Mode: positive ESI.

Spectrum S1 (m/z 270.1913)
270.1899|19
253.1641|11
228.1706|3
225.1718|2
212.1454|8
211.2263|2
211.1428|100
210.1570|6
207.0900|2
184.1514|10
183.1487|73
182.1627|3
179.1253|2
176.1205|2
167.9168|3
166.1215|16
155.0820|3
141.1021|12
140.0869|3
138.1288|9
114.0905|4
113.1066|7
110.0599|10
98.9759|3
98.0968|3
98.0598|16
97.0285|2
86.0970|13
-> C12H24N5O2+; most likely C12H23N5O2 as [M+H]+. No structure assigned. Likely class: Carboxylic acids and derivatives. Elutes at 58 s.
Peak assignments: 86.0970 C5H12N+ (C7H12N4O2 lost) | 98.0598 C5H8NO+ (C7H16N4O lost) | 110.0599 C6H8NO+ (C6H16N4O lost) | 113.1066 C6H13N2+ (C6H11N3O2 lost) | 114.0905 C6H12NO+ (C6H12N4O lost) | 141.1021 C7H13N2O+ (C5H11N3O lost) | 166.1215 C10H16NO+ (C2H8N4O lost) | 183.1487 C10H19N2O+ (C2H5N3O lost) | 211.1428 C11H19N2O2+ (CH5N3 lost) | 253.1641 C12H21N4O2+ (NH3 lost) | 270.1899 C12H24N5O2+ (precursor)
Ranked candidates for C12H23N5O2 [M+H]+: cyclo(L-Leu-Arg), CC(C)CC1NC(=O)C(CCCNC(=N)N)NC1=O 0.44 | CCC(C)C1NC(=O)C(CCCNC(=N)N)NC1=O (in silico) 0.07 | something else 0.49

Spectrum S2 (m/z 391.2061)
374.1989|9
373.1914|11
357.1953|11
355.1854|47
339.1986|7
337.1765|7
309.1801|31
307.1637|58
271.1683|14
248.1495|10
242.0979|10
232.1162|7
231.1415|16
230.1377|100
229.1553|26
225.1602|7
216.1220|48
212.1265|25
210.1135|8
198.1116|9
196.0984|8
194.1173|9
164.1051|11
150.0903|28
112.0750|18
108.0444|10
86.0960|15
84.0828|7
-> C17H31N2O8+; most likely C17H30N2O8 as [M+H]+. No structure assigned. Likely class: Carboxylic acids and derivatives. Elutes at 105 s.
Peak assignments: 86.0960 C5H12N+ | 108.0444 C6H6NO+ | 112.0750 C6H10NO+ | 150.0903 C9H12NO+ | 194.1173 C11H16NO2+ (C6H15NO6 lost) | 198.1116 C10H16NO3+ (C7H15NO5 lost) | 210.1135 C11H16NO3+ (C6H15NO5 lost) | 212.1265 C11H18NO3+ (C6H13NO5 lost) | 216.1220 C10H18NO4+ (C7H13NO4 lost) | 225.1602 C12H21N2O2+ (C5H10O6 lost) | 229.1553 C11H21N2O3+ (C6H10O5 lost) | 230.1377 C11H20NO4+ (C6H11NO4 lost) | 232.1162 C10H18NO5+ (C7H13NO3 lost) | 248.1495 C11H22NO5+ (C6H9NO3 lost) | 307.1637 C16H23N2O4+ (CH8O4 lost) | 309.1801 C16H25N2O4+ (CH6O4 lost) | 337.1765 C17H25N2O5+ (3 H2O lost) | 355.1854 C17H27N2O6+ (2 H2O lost)
Ranked candidates for C17H30N2O8 [M+H]+: CC(C)CC(NCC(=O)C(O)C(O)C(O)CO)C(=O)N1CCCC1C(=O)O (in silico) 0.12 | CCC(C)C(NCC(=O)C(O)C(O)C(O)CO)C(=O)N1CCCC1C(=O)O (in silico) 0.04 | something else 0.84

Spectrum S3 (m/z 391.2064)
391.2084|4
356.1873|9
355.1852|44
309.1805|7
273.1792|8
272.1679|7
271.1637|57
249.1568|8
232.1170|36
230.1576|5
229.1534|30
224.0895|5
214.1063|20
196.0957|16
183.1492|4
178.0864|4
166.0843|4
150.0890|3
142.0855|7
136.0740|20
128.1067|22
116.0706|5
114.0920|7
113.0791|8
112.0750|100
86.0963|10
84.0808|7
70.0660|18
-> C17H31N2O8+; most likely C17H30N2O8 as [M+H]+. No structure assigned. Likely class: Carboxylic acids and derivatives. Elutes at 138 s.
Peak assignments: 70.0660 C4H8N+ | 84.0808 C5H10N+ | 86.0963 C5H12N+ | 112.0750 C6H10NO+ | 114.0920 C6H12NO+ | 116.0706 C5H10NO2+ | 128.1067 C7H14NO+ | 142.0855 C7H12NO2+ | 178.0864 C10H12NO2+ | 196.0957 C10H14NO3+ (C7H17NO5 lost) | 214.1063 C10H16NO4+ (C7H15NO4 lost) | 229.1534 C11H21N2O3+ (C6H10O5 lost) | 232.1170 C10H18NO5+ (C7H13NO3 lost) | 271.1637 C13H23N2O4+ (C4H8O4 lost) | 273.1792 C13H25N2O4+ (C4H6O4 lost) | 309.1805 C16H25N2O4+ (CH6O4 lost) | 355.1852 C17H27N2O6+ (2 H2O lost) | 391.2084 C17H31N2O8+ (precursor)

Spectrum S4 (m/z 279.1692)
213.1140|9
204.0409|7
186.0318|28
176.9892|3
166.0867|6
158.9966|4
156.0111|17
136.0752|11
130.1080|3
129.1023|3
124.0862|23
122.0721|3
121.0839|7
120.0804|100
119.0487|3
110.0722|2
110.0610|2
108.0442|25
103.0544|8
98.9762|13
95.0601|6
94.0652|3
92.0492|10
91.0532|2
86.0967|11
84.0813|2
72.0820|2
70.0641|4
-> C15H23N2O3+; most likely C15H22N2O3 as [M+H]+. No structure assigned. Likely class: Carboxylic acids and derivatives. Elutes at 131 s.
Peak assignments: 70.0641 C4H8N+ | 86.0967 C5H12N+ (C10H11NO3 lost) | 92.0492 C6H6N+ (C9H17NO3 lost) | 95.0601 C5H7N2+ (C10H16O3 lost) | 103.0544 C8H7+ (C7H16N2O3 lost) | 108.0442 C6H6NO+ (C9H17NO2 lost) | 120.0804 C8H10N+ (C7H13NO3 lost) | 136.0752 C8H10NO+ (C7H13NO2 lost) | 166.0867 C9H12NO2+ (C6H11NO lost)
Ranked candidates for C15H22N2O3 [M+H]+: H-Phe-Leu-OH, CC(C)CC(NC(=O)C(N)Cc1ccccc1)C(=O)O 0.06 | Phenylalanylisoleucine, CCC(C)C(NC(=O)C(N)Cc1ccccc1)C(=O)O 0.04 | something else 0.90

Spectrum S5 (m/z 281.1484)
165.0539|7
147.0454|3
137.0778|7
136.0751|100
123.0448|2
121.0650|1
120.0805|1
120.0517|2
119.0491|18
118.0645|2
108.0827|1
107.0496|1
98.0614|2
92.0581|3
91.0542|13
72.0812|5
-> Neutral formula C14H20N2O4 ([M+H]+); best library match Tyrosyl-Valine, SMILES C(NC(=O)C(N)Cc1ccc(O)cc1)(C(=O)O)C(C)C. Belongs to Organic acids and derivatives > Carboxylic acids and derivatives. Elutes at 39 s.
Peak assignments: 72.0812 C4H10N+ valine immonium | 91.0542 C7H7+ benzyl/tropylium | 119.0491 C8H7O+ (C6H14N2O3 lost) | 121.0650 C8H9O+ (C6H12N2O3 lost) | 136.0751 C8H10NO+ tyrosine immonium | 165.0539 C9H9O3+ (C5H12N2O lost)

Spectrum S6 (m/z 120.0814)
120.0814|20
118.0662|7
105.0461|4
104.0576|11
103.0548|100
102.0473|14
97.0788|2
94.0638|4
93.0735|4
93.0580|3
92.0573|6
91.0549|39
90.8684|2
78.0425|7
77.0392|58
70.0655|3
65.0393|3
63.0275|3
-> Composition C8H10N+; not identified further. Elutes at 32 s.
Peak assignments: 77.0392 C6H5+ (C2H5N lost) | 91.0549 C7H7+ (CH3N lost) | 102.0473 C8H6+• | 103.0548 C8H7+ (NH3 lost) | 120.0814 C8H10N+ (precursor)

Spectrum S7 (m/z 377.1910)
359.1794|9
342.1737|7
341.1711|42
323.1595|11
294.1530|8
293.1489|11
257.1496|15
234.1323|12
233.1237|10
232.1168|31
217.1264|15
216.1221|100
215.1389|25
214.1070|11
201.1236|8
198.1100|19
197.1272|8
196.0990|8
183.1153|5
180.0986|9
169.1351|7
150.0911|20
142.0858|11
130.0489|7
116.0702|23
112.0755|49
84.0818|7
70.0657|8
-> C16H29N2O8+; most likely C16H28N2O8 as [M+H]+. No structure assigned. Likely class: Carboxylic acids and derivatives. Elutes at 42 s.
Peak assignments: 70.0657 C4H8N+ | 112.0755 C6H10NO+ | 116.0702 C5H10NO2+ | 130.0489 C5H8NO3+ | 142.0858 C7H12NO2+ | 150.0911 C9H12NO+ | 183.1153 C14H15+ (C2H14N2O8 lost) | 197.1272 C10H17N2O2+ (C6H12O6 lost) | 201.1236 C9H17N2O3+ (C7H12O5 lost) | 214.1070 C10H16NO4+ (C6H13NO4 lost) | 215.1389 C10H19N2O3+ (C6H10O5 lost) | 216.1221 C10H18NO4+ (C6H11NO4 lost) | 232.1168 C10H18NO5+ (C6H11NO3 lost) | 234.1323 C10H20NO5+ (C6H9NO3 lost) | 257.1496 C12H21N2O4+ (C4H8O4 lost) | 293.1489 C15H21N2O4+ (CH8O4 lost) | 294.1530 C12H24NO7+ (C4H5NO lost) | 323.1595 C16H23N2O5+ (3 H2O lost) | 341.1711 C16H25N2O6+ (2 H2O lost) | 359.1794 C16H27N2O7+ (H2O lost)

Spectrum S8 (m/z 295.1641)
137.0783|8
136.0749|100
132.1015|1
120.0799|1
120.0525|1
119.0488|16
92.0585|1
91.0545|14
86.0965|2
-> H-Tyr-Leu-OH, CC(C)CC(NC(=O)C(N)Cc1ccc(O)cc1)C(=O)O or a close isomer (C15H22N2O4, [M+H]+). Likely class: Carboxylic acids and derivatives. Elutes at 120 s.
Peak assignments: 91.0545 C7H7+ | 119.0488 C8H7O+ (C7H16N2O3 lost) | 136.0749 C8H10NO+ (C7H13NO3 lost)
Ranked candidates for C15H22N2O4 [M+H]+: H-Tyr-Leu-OH, CC(C)CC(NC(=O)C(N)Cc1ccc(O)cc1)C(=O)O 0.41 | H-Tyr-Ile-OH, CCC(C)C(NC(=O)C(N)Cc1ccc(O)cc1)C(=O)O 0.09 | something else 0.50

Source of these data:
Acquired on: impact
Setting: static 24-well plate, 37 C
Time: 72 h
Run type: medium control
Medium: Cordwell artificial sputum medium
Data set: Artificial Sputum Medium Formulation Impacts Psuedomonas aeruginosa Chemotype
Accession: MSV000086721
